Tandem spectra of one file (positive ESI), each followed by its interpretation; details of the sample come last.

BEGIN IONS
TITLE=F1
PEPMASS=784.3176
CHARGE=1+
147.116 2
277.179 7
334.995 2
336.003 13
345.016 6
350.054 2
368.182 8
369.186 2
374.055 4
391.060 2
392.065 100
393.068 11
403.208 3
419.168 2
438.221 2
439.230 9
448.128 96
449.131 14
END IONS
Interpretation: No annotation. Retention 4.8 min.

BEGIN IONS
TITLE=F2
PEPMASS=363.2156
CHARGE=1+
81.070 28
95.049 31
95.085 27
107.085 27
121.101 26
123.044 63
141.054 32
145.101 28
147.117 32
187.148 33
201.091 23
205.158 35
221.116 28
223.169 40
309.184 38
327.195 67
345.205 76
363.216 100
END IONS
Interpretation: Ion C21H31O5+, likely [M+H]+ of C21H30O5; structure open. Class: Prenol lipids. Retention 4.8 min.
Ranked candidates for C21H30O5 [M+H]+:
  Tricycloalternarene K, CC(CCCC(C)C1=CCC2(C)OC3=C(CC12)C(=O)CCC3O)C(=O)O: 8%
  CC(CCCC(C)C1=CCC2(C)OC3=C(CC12)C(=O)C(O)CC3)C(=O)O: 4%
  CC(C=O)=CCCC(C)C1=CCC(C)(O)C1CC1=C(O)CCC(O)C1=O: 3%
  not listed: 85%
Peak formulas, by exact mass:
  363.216 C21H31O5+ precursor
  345.205 C21H29O4+ (H2O lost)
  327.195 C21H27O3+ (2 H2O lost)
  309.184 C21H25O2+ (3 H2O lost)
  223.169 C14H23O2+ (C7H8O3 lost)
  221.116 C13H17O3+ (C8H14O2 lost)
  205.158 C14H21O+ (C7H10O4 lost)
  201.091 C13H13O2+ (C8H18O3 lost)
  187.148 C14H19+ (C7H12O5 lost)
  147.117 C11H15+
  145.101 C11H13+
  141.054 C7H9O3+
  123.044 C7H7O2+
  121.101 C9H13+
  107.085 C8H11+
  95.085 C7H11+
  95.049 C6H7O+
  81.070 C6H9+

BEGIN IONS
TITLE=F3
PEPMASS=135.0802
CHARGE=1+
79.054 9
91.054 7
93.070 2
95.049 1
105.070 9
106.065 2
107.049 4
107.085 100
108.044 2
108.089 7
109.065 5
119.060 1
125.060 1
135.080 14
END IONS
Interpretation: The ion is C9H11O+. Class: Benzene and substituted derivatives. Retention 4.8 min.
Peak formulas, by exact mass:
  135.080 C9H11O+ precursor
  109.065 C7H9O+ (C2H2 lost)
  107.085 C8H11+ (CO lost)
  107.049 C7H7O+ (C2H4 lost)
  105.070 C8H9+ (CH2O lost)
  91.054 C7H7+ (C2H4O lost)
  79.054 C6H7+ (C3H4O lost)

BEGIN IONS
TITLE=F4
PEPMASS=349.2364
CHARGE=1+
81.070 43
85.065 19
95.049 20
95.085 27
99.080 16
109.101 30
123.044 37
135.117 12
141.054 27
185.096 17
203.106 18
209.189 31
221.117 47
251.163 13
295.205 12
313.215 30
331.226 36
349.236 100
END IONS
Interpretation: The ion is C21H33O4+. Class: Prenol lipids. Retention 4.8 min.
Peak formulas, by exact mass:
  349.236 C21H33O4+ precursor
  331.226 C21H31O3+ (H2O lost)
  313.215 C21H29O2+ (2 H2O lost)
  295.205 C21H27O+ (3 H2O lost)
  251.163 C15H23O3+ (C6H10O lost)
  221.117 C13H17O3+ (C8H16O lost)
  209.189 C14H25O+ (C7H8O3 lost)
  203.106 C13H15O2+ (C8H18O2 lost)
  185.096 C13H13O+ (C8H20O3 lost)
  141.054 C7H9O3+
  135.117 C10H15+
  123.044 C7H7O2+
  109.101 C8H13+
  99.080 C6H11O+
  95.085 C7H11+
  95.049 C6H7O+
  85.065 C5H9O+
  81.070 C6H9+

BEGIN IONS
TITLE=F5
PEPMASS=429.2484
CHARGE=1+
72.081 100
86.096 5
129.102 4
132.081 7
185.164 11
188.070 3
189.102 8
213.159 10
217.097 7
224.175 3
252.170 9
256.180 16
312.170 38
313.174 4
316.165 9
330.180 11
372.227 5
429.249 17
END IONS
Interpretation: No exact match. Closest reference: Tentoxin, CC(C)CC1NC(=O)C(C)N(C)C(=O)CNC(=O)C(=Cc2ccccc2)N(C)C1=O ([M+H]+ 415.2340), shifted by +14.0157 (+CH2). Formula C23H32N4O4, [M+H]+. The formula is firmer than the structure. Retention 4.8 min.
Peak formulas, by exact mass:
  429.249 C23H33N4O4+ precursor
  372.227 C21H30N3O3+ (C2H3NO lost)
  330.180 C18H24N3O3+ (C5H9NO lost)
  316.165 C17H22N3O3+ (C6H11NO lost)
  312.170 C18H22N3O2+ (C5H11NO2 lost)
  256.180 C16H22N3+ (C7H11NO4 lost)
  252.170 C13H22N3O2+ (C10H11NO2 lost)
  224.175 C12H22N3O+
  217.097 C12H13N2O2+
  213.159 C11H21N2O2+
  189.102 C11H13N2O+
  188.070 C11H10NO2+
  185.164 C10H21N2O+
  132.081 C9H10N+
  129.102 C6H13N2O+
  86.096 C5H12N+
  72.081 C4H10N+

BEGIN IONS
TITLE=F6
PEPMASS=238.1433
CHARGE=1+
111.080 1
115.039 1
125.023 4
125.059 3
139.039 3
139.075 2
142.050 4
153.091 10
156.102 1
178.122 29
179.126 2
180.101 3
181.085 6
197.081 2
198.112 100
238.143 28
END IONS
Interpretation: The ion is C13H20NO3+. Retention 4.9 min.
Peak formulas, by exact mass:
  238.143 C13H20NO3+ precursor
  198.112 C10H16NO3+ (C3H4 lost)
  181.085 C10H13O3+ (C3H7N lost)
  178.122 C11H16NO+ (C2H4O2 lost)
  153.091 C9H13O2+ (C4H7NO lost)
  142.050 C6H8NO3+ (C7H12 lost)
  125.023 C6H5O3+ (C7H15N lost)

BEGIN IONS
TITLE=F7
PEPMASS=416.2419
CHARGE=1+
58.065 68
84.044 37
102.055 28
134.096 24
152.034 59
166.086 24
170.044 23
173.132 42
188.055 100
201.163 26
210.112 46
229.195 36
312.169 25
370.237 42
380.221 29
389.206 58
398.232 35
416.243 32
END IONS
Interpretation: Ion C24H34NO5+, likely [M+H]+ of C24H33NO5; structure open. Retention 4.9 min.
Peak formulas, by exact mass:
  416.243 C24H34NO5+ precursor
  398.232 C24H32NO4+ (H2O lost)
  380.221 C24H30NO3+ (2 H2O lost)
  370.237 C23H32NO3+ (CH2O2 lost)
  229.195 C17H25+ (C7H9NO5 lost)
  210.112 C11H16NO3+
  201.163 C15H21+
  188.055 C7H10NO5+
  173.132 C13H17+
  170.044 C7H8NO4+
  166.086 C9H12NO2+
  152.034 C7H6NO3+
  134.096 C9H12N+
  102.055 C4H8NO2+
  84.044 C4H6NO+
  58.065 C3H8N+

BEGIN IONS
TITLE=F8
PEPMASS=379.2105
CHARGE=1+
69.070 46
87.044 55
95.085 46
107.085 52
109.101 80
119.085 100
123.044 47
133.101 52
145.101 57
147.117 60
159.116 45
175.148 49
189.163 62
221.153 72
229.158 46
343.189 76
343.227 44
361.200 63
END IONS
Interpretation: The ion is C21H31O6+. Retention 4.9 min.
Ranked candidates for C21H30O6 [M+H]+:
  Tricycloalterfurene F, CC(=CC1CC2(C)OC3=C(CC2O1)C(=O)C(O)CC3)CCCC(C)C(=O)O: 7%
  Tricycloalterfurene E, CC(=CC1CC2(C)OC3=C(CC2O1)C(=O)CCC3O)CCCC(C)C(=O)O: 3%
  not listed: 90%
Peak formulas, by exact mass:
  361.200 C21H29O5+ (H2O lost)
  343.189 C21H27O4+ (2 H2O lost)
  229.158 C16H21O+ (C5H10O5 lost)
  221.153 C14H21O2+ (C7H10O4 lost)
  189.163 C14H21+ (C7H10O6 lost)
  175.148 C13H19+
  159.116 C12H15+
  147.117 C11H15+
  145.101 C11H13+
  123.044 C7H7O2+
  119.085 C9H11+
  109.101 C8H13+
  107.085 C8H11+
  95.085 C7H11+
  87.044 C4H7O2+
  69.070 C5H9+

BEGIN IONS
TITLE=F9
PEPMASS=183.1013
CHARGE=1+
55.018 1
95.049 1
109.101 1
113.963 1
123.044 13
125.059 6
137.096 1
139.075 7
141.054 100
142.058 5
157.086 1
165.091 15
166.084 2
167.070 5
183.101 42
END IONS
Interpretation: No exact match. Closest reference: 2-Methyl-5-(prop-1-en-2-yl)cyclohex-3-enone, C=C(C)C1C=CC(C)C(=O)C1 ([M+H]+ 151.1117), shifted by +31.9898 (+O2). Likely C10H14O3, observed as [M+H]+. Likely change: two more oxygens. Treat the relationship as a lead only. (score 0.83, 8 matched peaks). Retention 4.9 min.
Peak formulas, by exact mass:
  183.101 C10H15O3+ precursor
  165.091 C10H13O2+ (H2O lost)
  141.054 C7H9O3+ (C3H6 lost)
  139.075 C8H11O2+ (C2H4O lost)
  125.059 C7H9O2+ (C3H6O lost)
  123.044 C7H7O2+ (C3H8O lost)
  109.101 C8H13+ (C2H2O3 lost)
  95.049 C6H7O+ (C4H8O2 lost)

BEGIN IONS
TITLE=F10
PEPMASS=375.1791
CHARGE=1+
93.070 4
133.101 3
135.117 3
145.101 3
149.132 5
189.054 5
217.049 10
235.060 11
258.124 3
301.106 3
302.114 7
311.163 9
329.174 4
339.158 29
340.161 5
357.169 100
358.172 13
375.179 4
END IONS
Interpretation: The ion is C21H27O6+. Retention 4.9 min.
Peak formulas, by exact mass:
  375.179 C21H27O6+ precursor
  357.169 C21H25O5+ (H2O lost)
  339.158 C21H23O4+ (2 H2O lost)
  311.163 C20H23O3+ (CH2O2 + H2O lost)
  235.060 C12H11O5+ (C9H16O lost)
  217.049 C12H9O4+ (C9H18O2 lost)
  189.054 C11H9O3+ (C10H18O3 lost)
  149.132 C11H17+
  93.070 C7H9+

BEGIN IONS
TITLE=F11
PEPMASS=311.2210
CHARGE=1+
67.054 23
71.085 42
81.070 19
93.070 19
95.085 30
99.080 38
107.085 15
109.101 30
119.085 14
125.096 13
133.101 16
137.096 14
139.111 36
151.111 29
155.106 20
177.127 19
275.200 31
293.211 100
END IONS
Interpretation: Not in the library, but it fragments like FA 18:2;O offset by +13.9793 = +O -H2. Ion C18H31O4+, neutral C18H30O4. The link is tentative. Retention 4.9 min.
Peak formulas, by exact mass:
  293.211 C18H29O3+ (H2O lost)
  275.200 C18H27O2+ (2 H2O lost)
  177.127 C12H17O+ (C6H14O3 lost)
  151.111 C10H15O+ (C8H16O3 lost)
  137.096 C9H13O+ (C9H18O3 lost)
  125.096 C8H13O+ (C10H18O3 lost)
  119.085 C9H11+ (C9H20O4 lost)
  109.101 C8H13+
  107.085 C8H11+
  99.080 C6H11O+
  95.085 C7H11+
  93.070 C7H9+
  81.070 C6H9+
  71.085 C5H11+
  67.054 C5H7+

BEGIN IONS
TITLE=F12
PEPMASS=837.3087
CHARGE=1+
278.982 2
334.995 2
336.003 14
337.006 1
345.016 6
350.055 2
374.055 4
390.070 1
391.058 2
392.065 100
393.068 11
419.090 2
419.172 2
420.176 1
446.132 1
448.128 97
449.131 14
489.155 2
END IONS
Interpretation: No annotation. Retention 4.9 min.

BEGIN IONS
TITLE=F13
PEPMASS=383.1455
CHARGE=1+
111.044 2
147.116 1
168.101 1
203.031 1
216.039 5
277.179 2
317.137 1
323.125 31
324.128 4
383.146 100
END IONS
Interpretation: Ion C20H24NaO6+, likely [M+Na]+ of C20H24O6; structure open. Retention 4.9 min.
Peak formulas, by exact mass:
  383.146 C20H24NaO6+ precursor
  323.125 C18H20NaO4+ (C2H4O2 lost)
  216.039 C10H9NaO4+•
  111.044 C6H7O2+

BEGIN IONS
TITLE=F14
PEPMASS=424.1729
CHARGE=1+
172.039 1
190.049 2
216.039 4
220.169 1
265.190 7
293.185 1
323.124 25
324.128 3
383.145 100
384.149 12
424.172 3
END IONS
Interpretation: No confident match or formula. Retention 4.9 min.

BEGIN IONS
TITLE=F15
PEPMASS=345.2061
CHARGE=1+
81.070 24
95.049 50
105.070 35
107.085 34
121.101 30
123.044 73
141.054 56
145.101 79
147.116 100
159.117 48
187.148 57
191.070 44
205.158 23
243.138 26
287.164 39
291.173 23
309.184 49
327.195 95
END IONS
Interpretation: Unknown. Retention 4.9 min.

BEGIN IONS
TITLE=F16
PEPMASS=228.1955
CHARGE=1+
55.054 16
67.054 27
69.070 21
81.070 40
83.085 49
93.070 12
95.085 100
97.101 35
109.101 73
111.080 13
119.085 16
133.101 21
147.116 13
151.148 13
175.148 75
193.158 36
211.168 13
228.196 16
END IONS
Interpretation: The ion is C13H26NO2+. Class: Fatty Acyls. Retention 5.0 min.
Peak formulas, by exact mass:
  228.196 C13H26NO2+ precursor
  211.168 C13H23O2+ (NH3 lost)
  193.158 C13H21O+ (H2O + NH3 lost)
  175.148 C13H19+ (2 H2O + NH3 lost)
  151.148 C11H19+ (C2H7NO2 lost)
  147.116 C11H15+ (C2H11NO2 lost)
  119.085 C9H11+ (C4H15NO2 lost)
  111.080 C7H11O+ (C6H15NO lost)
  109.101 C8H13+ (C5H13NO2 lost)
  97.101 C7H13+ (C6H13NO2 lost)
  95.085 C7H11+ (C6H15NO2 lost)
  93.070 C7H9+ (C6H17NO2 lost)
  83.085 C6H11+ (C7H15NO2 lost)
  81.070 C6H9+ (C7H17NO2 lost)
  69.070 C5H9+ (C8H17NO2 lost)
  67.054 C5H7+ (C8H19NO2 lost)
  55.054 C4H7+ (C9H19NO2 lost)

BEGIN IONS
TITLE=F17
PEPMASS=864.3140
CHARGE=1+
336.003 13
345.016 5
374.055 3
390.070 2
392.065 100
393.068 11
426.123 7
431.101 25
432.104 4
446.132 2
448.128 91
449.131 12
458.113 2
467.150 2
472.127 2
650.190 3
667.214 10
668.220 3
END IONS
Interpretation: Unassigned. Retention 5.0 min.

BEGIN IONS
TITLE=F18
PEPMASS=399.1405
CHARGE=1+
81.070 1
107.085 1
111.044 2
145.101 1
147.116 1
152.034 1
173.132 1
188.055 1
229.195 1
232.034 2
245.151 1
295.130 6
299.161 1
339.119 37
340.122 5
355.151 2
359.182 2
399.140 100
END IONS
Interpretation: Ion C20H24NaO7+, likely [M+Na]+ of C20H24O7; structure open. Retention 5.0 min.
Peak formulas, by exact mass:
  399.140 C20H24NaO7+ precursor
  355.151 C19H24NaO5+ (CO2 lost)
  339.119 C18H20NaO5+ (C2H4O2 lost)
  295.130 C17H20NaO3+ (C3H4O4 lost)
  111.044 C6H7O2+

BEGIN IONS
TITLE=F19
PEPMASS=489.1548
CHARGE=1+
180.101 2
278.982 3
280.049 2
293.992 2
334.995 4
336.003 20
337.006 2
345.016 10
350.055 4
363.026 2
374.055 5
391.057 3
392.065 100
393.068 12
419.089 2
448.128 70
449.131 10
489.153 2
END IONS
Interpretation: Unassigned. Retention 5.0 min.

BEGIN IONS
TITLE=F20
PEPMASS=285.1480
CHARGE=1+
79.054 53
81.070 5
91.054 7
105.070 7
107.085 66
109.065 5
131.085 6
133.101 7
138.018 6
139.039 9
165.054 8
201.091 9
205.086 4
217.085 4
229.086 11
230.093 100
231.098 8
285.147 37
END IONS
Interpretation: The ion is C18H21O3+. Retention 5.0 min.
Peak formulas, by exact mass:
  285.147 C18H21O3+ precursor
  230.093 C14H14O3+•
  229.086 C14H13O3+ (C4H8 lost)
  217.085 C13H13O3+ (C5H8 lost)
  205.086 C12H13O3+ (C6H8 lost)
  201.091 C13H13O2+ (C5H8O lost)
  165.054 C9H9O3+ (C9H12 lost)
  139.039 C7H7O3+ (C11H14 lost)
  131.085 C10H11+ (C8H10O3 lost)
  109.065 C7H9O+ (C11H12O2 lost)
  107.085 C8H11+ (C10H10O3 lost)
  105.070 C8H9+ (C10H12O3 lost)
  91.054 C7H7+ (C11H14O3 lost)
  81.070 C6H9+
  79.054 C6H7+

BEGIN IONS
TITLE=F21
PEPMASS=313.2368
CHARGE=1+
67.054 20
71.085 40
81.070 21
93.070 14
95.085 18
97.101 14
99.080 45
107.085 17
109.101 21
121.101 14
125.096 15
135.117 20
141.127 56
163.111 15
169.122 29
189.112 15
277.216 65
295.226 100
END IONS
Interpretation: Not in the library, but it fragments like FA 18:2;O offset by +15.9949 = +O. Ion C18H33O4+, neutral C18H32O4. Probably an extra oxygen (hydroxylated or oxidized form); the site is not known. The formula is firmer than the structure. Retention 5.0 min.
Peak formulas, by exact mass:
  295.226 C18H31O3+ (H2O lost)
  277.216 C18H29O2+ (2 H2O lost)
  169.122 C10H17O2+ (C8H16O2 lost)
  163.111 C11H15O+ (C7H18O3 lost)
  135.117 C10H15+ (C8H18O4 lost)
  125.096 C8H13O+ (C10H20O3 lost)
  121.101 C9H13+ (C9H20O4 lost)
  109.101 C8H13+
  107.085 C8H11+
  99.080 C6H11O+
  97.101 C7H13+
  95.085 C7H11+
  93.070 C7H9+
  81.070 C6H9+
  71.085 C5H11+
  67.054 C5H7+

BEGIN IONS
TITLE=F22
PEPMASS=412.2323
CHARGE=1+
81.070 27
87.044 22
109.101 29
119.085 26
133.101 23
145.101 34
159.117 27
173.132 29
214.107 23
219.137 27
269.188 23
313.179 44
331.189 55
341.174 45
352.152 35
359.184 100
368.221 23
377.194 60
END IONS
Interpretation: The ion is C21H34NO7+. Retention 5.0 min.
Peak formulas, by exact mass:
  377.194 C21H29O6+ (H2O + NH3 lost)
  359.184 C21H27O5+ (2 H2O + NH3 lost)
  352.152 C18H24O7+•
  341.174 C21H25O4+ (H9NO3 lost)
  331.189 C20H27O4+ (CH7NO3 lost)
  313.179 C20H25O3+ (CH9NO4 lost)
  219.137 C14H19O2+ (C7H15NO5 lost)
  214.107 C10H16NO4+ (C11H18O3 lost)
  173.132 C13H17+
  159.117 C12H15+
  145.101 C11H13+
  119.085 C9H11+
  109.101 C8H13+
  87.044 C4H7O2+
  81.070 C6H9+

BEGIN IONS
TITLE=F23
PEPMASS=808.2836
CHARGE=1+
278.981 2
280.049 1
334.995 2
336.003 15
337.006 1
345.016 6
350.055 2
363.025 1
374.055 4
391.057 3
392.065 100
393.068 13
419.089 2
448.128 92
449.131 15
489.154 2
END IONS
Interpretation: Unassigned. Retention 5.0 min.

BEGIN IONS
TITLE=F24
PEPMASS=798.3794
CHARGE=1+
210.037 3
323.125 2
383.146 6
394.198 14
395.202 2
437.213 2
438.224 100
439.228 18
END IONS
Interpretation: Unknown. Retention 5.0 min.

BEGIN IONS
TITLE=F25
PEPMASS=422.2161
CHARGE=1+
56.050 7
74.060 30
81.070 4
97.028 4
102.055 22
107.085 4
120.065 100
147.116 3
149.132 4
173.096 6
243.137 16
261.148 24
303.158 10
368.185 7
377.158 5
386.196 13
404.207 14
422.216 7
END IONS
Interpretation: Ion C22H32NO7+, likely [M+H]+ of C22H31NO7; structure open. Class: Carboxylic acids and derivatives. Retention 5.0 min.
Peak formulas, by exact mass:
  422.216 C22H32NO7+ precursor
  404.207 C22H30NO6+ (H2O lost)
  386.196 C22H28NO5+ (2 H2O lost)
  377.158 C20H25O7+ (C2H7N lost)
  368.185 C22H26NO4+ (3 H2O lost)
  303.158 C18H23O4+ (C4H9NO3 lost)
  261.148 C16H21O3+ (C6H11NO4 lost)
  243.137 C16H19O2+ (C6H13NO5 lost)
  173.096 C12H13O+
  120.065 C4H10NO3+
  107.085 C8H11+
  102.055 C4H8NO2+
  97.028 C5H5O2+
  74.060 C3H8NO+
  56.050 C3H6N+

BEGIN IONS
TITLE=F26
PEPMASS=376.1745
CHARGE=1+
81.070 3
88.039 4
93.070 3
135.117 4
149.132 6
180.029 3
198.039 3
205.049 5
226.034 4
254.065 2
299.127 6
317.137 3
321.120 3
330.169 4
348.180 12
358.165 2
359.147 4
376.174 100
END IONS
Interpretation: The ion is C20H26NO6+. Retention 5.1 min.
Peak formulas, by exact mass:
  376.174 C20H26NO6+ precursor
  358.165 C20H24NO5+ (H2O lost)
  348.180 C19H26NO5+ (CO lost)
  330.169 C19H24NO4+ (CH2O2 lost)
  321.120 C16H19NO6+•
  317.137 C18H21O5+ (C2H5NO lost)
  299.127 C18H19O4+ (C2H7NO2 lost)
  254.065 C11H12NO6+ (C9H14 lost)
  226.034 C9H8NO6+ (C11H18 lost)
  205.049 C11H9O4+ (C9H17NO2 lost)
  198.039 C8H8NO5+ (C12H18O lost)
  180.029 C8H6NO4+ (C12H20O2 lost)
  149.132 C11H17+
  135.117 C10H15+
  93.070 C7H9+
  88.039 C3H6NO2+
  81.070 C6H9+

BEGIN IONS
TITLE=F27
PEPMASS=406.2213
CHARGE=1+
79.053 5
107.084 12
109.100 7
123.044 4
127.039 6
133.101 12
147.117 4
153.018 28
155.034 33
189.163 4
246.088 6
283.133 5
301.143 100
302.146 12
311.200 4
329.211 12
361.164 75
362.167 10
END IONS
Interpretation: Tentative composition C22H32NO6+. Retention 5.1 min.
Peak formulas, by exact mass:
  361.164 C20H25O6+ (C2H7N lost)
  329.211 C21H29O3+ (CH3NO3 lost)
  311.200 C21H27O2+ (CH5NO4 lost)
  301.143 C18H21O4+ (C4H11NO2 lost)
  189.163 C14H21+
  155.034 C7H7O4+
  153.018 C7H5O4+
  147.117 C11H15+
  127.039 C6H7O3+
  123.044 C7H7O2+

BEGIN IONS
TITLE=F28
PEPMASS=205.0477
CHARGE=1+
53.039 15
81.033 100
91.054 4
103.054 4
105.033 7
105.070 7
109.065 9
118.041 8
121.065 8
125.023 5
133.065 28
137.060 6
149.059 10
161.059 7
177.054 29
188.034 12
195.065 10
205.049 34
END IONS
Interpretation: The ion is C11H9O4+. Retention 5.1 min.
Peak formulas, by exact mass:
  205.049 C11H9O4+ precursor
  177.054 C10H9O3+ (CO lost)
  161.059 C10H9O2+ (CO2 lost)
  149.059 C9H9O2+ (C2O2 lost)
  133.065 C9H9O+ (C2O3 lost)
  125.023 C6H5O3+ (C5H4O lost)
  121.065 C8H9O+ (C3O3 lost)
  105.070 C8H9+ (C3O4 lost)
  105.033 C7H5O+ (C4H4O3 lost)
  103.054 C8H7+ (C3H2O4 lost)
  81.033 C5H5O+ (C6H4O3 lost)
  53.039 C4H5+ (C7H4O4 lost)

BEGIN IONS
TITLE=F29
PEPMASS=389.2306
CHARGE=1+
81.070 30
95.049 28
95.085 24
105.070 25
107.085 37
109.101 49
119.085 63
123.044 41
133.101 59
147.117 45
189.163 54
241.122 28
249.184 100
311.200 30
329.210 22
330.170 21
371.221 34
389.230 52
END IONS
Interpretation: The ion is C23H33O5+. Retention 5.1 min.
Peak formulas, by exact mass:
  389.230 C23H33O5+ precursor
  371.221 C23H31O4+ (H2O lost)
  329.210 C21H29O3+ (C2H4O2 lost)
  311.200 C21H27O2+ (C2H6O3 lost)
  249.184 C16H25O2+ (C7H8O3 lost)
  241.122 C16H17O2+ (C7H16O3 lost)
  189.163 C14H21+
  147.117 C11H15+
  123.044 C7H7O2+
  119.085 C9H11+
  109.101 C8H13+
  107.085 C8H11+
  105.070 C8H9+
  95.085 C7H11+
  95.049 C6H7O+
  81.070 C6H9+

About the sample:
Organism: Alternaria
Acquired on: Q Exactive
Method: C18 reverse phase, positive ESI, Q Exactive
Time: 3 weeks
Extract: ethyl acetate
Material: fungal culture extract
Title: Chemical and Genetic Fungal Diversity
Accession: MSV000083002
